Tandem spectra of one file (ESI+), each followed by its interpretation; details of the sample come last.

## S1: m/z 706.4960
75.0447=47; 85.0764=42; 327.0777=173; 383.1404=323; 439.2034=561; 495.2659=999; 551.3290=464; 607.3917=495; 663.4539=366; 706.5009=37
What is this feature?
No annotation. tR 13.0 min.

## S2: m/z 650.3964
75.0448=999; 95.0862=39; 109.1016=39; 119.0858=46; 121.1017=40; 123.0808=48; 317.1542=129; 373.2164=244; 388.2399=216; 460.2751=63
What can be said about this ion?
Unknown. tR 13.0 min.

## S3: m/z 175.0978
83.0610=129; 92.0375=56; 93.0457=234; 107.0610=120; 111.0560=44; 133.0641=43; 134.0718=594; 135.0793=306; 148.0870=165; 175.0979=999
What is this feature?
The ion is C9H11N4+. Estimated probability 0.97. tR 13.0 min.
Peaks: 83.0610: C4H7N2+ | 93.0457: C5H5N2+ | 107.0610: C6H7N2+ | 134.0718: C7H8N3+ | 148.0870: C8H10N3+ | 175.0979: precursor

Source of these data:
Species named by the depositors: Bacillariophyta
Acquired on: Q Exactive
Preparation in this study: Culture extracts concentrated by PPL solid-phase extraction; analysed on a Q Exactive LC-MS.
Extract: PPL solid-phase extraction
Study: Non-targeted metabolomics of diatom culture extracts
Keywords: Diatom, Exometabolome, Environmental Metabolomics
